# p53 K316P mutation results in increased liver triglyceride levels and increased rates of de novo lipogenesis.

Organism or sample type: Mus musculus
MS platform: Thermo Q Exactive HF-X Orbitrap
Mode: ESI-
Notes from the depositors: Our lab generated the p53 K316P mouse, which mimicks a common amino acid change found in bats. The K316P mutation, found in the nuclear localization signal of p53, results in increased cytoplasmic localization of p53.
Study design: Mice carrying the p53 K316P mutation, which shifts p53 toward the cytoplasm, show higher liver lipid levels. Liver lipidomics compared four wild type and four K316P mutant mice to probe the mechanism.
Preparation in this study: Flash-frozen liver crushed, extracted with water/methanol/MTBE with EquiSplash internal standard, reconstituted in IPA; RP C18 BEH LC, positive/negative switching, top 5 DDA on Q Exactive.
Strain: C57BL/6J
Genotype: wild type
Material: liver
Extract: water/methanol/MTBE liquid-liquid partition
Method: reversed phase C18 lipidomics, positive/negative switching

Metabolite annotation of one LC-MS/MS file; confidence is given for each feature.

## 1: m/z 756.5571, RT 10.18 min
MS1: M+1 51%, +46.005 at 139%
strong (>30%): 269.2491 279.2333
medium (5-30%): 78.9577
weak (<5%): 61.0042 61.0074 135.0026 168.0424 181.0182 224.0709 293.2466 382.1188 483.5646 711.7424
Ion C42H79NO8P-, likely [M-H]- of C42H80NO8P; structure open. Class: Glycerophospholipids. (p = 0.96).
Annotated peaks: 269.2491: C17H33O2-; 279.2333: C18H31O2-

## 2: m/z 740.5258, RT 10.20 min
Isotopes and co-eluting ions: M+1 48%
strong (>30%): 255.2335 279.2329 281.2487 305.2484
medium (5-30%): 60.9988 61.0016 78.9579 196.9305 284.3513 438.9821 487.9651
Ion C41H75NO8P-, likely [M-H]- of C41H76NO8P; structure open. Class: Glycerophospholipids. (p = 0.98).
Annotated peaks: 255.2335: C16H31O2-; 279.2329: C18H31O2-; 281.2487: C18H33O2-; 305.2484: C20H33O2-

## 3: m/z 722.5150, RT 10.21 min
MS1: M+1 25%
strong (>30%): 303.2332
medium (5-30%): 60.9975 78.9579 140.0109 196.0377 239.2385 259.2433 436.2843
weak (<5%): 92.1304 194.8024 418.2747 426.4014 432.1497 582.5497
Ion C41H73NO7P-, likely [M-H]- of C41H74NO7P; structure open. Class: Glycerophospholipids. (p = 0.98).
Annotated peaks: 239.2385: C16H31O-; 259.2433: C19H31-; 303.2332: C20H31O2-; 418.2747: C21H41NO5P-; 436.2843: C21H43NO6P-

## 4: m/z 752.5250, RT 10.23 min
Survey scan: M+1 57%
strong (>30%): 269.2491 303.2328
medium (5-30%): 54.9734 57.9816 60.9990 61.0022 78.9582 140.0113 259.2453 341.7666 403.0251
phosphatidylethanolamine; PE 17:0_20:4; C42H76NO8P; [M-H]-. Chain lengths come from the fragments; sn-positions and double-bond positions are open.
Annotated peaks: 259.2453: C19H31-; 269.2491: C17H33O2-; 303.2328: C20H31O2-

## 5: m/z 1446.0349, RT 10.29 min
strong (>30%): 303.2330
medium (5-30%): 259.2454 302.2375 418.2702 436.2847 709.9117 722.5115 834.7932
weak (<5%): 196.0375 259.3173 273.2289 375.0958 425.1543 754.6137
[2M-H]- of PE O-36:5, C41H74NO7P. Another ion of the same compound would help confirm this. (p = 0.91).
Annotated peaks: 302.2375: C19H30N2O-•; 303.2330: C20H31O2-; 436.2847: C21H43NO6P-

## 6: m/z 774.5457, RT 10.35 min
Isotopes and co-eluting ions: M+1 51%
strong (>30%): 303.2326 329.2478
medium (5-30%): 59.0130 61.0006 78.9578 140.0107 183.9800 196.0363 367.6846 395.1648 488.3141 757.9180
[M-H]- of PE O-40:7, C45H78NO7P. (p = 0.90).
Annotated peaks: 303.2326: C20H31O2-; 395.1648: C20H28O6P-; 488.3141: C25H47NO6P-

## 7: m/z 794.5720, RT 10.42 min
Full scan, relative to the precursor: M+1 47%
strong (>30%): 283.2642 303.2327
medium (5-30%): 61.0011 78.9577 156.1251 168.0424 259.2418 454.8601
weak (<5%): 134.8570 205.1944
Ion formula C45H81NO8P-; adduct and structure open. Another ion of the same compound would help confirm this. (p = 0.92).
Annotated peaks: 283.2642: C18H35O2-; 303.2327: C20H31O2-

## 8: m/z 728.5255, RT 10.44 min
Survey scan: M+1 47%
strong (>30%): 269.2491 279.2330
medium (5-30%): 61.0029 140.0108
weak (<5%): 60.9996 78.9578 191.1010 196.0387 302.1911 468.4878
Head-group and chain ions give phosphatidylethanolamine: PE 17:0_18:2, C40H76NO8P, [M-H]-.
Annotated peaks: 269.2491: C17H33O2-; 279.2330: C18H31O2-

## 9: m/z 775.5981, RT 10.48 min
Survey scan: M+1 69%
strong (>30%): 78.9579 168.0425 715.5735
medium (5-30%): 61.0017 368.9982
SM 36:1;O2, C41H83N2O6P, [M+HCOO]-; sphingomyelin by its class-specific fragments.
Annotated peaks: 168.0425: C8H8O4-•

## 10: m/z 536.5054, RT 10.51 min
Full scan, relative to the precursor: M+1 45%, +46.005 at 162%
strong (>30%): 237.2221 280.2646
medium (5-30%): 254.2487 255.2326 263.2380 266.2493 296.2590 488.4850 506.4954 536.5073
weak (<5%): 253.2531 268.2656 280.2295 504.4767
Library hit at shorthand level: Cer 34:1;O2 | C34H67NO3 | [M-H]-. Sum composition; the individual chains are not resolved. (ceramide).
Annotated peaks: 237.2221: C16H29O-; 254.2487: C16H32NO-; 263.2380: C18H31O-; 280.2646: C18H34NO-; 488.4850: C33H62NO- (CH4O2 lost); 506.4954: C33H64NO2- (CH2O lost); 536.5073: C34H66NO3- (precursor)

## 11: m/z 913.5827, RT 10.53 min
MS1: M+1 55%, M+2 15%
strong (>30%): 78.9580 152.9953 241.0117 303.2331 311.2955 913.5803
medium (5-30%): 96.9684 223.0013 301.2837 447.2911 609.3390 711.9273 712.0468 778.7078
Level 3: PI 20:0_20:4 | C49H87O13P | [M-H]-.
Annotated peaks: 223.0013: C6H8O7P-; 241.0117: C6H10O8P-; 303.2331: C20H31O2-; 311.2955: C20H39O2-; 913.5803: C49H86O13P- (precursor)

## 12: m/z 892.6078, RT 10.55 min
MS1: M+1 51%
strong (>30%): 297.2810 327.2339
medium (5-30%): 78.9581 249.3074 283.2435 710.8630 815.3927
Ion formula probably C50H87NO10P-.
Annotated peaks: 283.2435: C21H31-; 297.2810: C19H37O2-; 327.2339: C22H31O2-

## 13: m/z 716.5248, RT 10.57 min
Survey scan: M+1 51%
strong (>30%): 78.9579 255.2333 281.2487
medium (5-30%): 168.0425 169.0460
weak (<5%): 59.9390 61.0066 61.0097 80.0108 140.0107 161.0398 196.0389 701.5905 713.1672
PE 16:0_18:1, C39H76NO8P, [M-H]-; phosphatidylethanolamine by its class-specific fragments.
Annotated peaks: 168.0425: C8H8O4-•; 255.2333: C16H31O2-; 281.2487: C18H33O2-

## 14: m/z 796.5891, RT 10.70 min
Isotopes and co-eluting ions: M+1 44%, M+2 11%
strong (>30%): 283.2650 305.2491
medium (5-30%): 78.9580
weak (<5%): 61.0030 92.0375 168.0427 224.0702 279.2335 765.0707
Ion C45H83NO8P-, likely [M-H]- of C45H84NO8P; structure open. Class: Glycerophospholipids. (p = 0.99).
Annotated peaks: 283.2650: C18H35O2-; 305.2491: C20H33O2-
Chance of each structure for C45H84NO8P [M-H]-: CCCCCCCCC=CCC=CCC=CCCCC(=O)OC(COC(=O)CCCCCCCCCCCCCCCCC)COP(=O)(O)OCCN(C)C, p=0.22; CCCCCCCCC=CCC=CCC=CCCCC(=O)OCC(COP(=O)(O)OCCN(C)C)OC(=O)CCCCCCCCCCCCCCCCC, p=0.06; something else, p=0.72

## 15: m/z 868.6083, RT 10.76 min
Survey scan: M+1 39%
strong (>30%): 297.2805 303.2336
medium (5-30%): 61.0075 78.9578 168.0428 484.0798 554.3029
Ion C48H87NO10P-, likely [M+HCOO]- of C47H86NO8P; structure open. Class: Glycerophospholipids. (p = 0.94).
Annotated peaks: 168.0428: C4H11NO4P-; 297.2805: C19H37O2-; 303.2336: C20H31O2-

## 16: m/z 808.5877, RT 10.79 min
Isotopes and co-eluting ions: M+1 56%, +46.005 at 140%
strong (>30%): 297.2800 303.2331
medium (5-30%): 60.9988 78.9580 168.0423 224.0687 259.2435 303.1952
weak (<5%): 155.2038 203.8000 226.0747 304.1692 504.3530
Ion formula C46H83NO8P-; adduct and structure open. Another ion of the same compound would help confirm this. (p = 0.98).
Annotated peaks: 259.2435: C19H31-; 297.2800: C19H37O2-; 303.2331: C20H31O2-; 304.1692: C14H27NO4P-

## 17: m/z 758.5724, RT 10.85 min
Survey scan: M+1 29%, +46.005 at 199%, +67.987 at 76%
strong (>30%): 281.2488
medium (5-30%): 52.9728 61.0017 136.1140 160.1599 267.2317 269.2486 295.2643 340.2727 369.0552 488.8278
Ion C42H81NO8P-, likely [M-H]- of C42H82NO8P; structure open. Class: Glycerophospholipids. (p = 0.94).
Annotated peaks: 136.1140: C9H14N-; 269.2486: C17H33O2-; 281.2488: C18H33O2-; 295.2643: C19H35O2-

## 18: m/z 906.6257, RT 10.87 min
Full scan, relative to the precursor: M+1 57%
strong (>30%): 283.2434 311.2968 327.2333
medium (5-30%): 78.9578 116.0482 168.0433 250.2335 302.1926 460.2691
Ion C51H89NO10P-, likely [M+HCOO]- of C50H88NO8P; structure open. Class: Glycerophospholipids. (p = 0.99).
Annotated peaks: 168.0433: C4H11NO4P-; 283.2434: C21H31-; 302.1926: C22H24N-; 311.2968: C20H39O2-; 460.2691: C19H43NO9P-

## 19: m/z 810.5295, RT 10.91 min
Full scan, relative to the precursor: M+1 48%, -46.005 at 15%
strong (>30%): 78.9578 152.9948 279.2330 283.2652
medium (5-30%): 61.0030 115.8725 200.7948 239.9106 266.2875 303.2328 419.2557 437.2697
Ion formula C44H77NO10P-; adduct and structure open. Class: Glycerophospholipids. (p = 0.96).
Annotated peaks: 266.2875: C18H36N-; 279.2330: C18H31O2-; 283.2652: C18H35O2-; 303.2328: C20H31O2-

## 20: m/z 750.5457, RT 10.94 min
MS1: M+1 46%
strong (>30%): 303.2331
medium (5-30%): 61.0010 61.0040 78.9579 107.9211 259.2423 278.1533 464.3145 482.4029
Ion C43H77NO7P-, likely [M-H]- of C43H78NO7P; structure open. Class: Glycerophospholipids. (p = 0.96).
Annotated peaks: 278.1533: C12H25NO4P-; 303.2331: C20H31O2-; 464.3145: C23H47NO6P-; 482.4029: C32H52NO2-
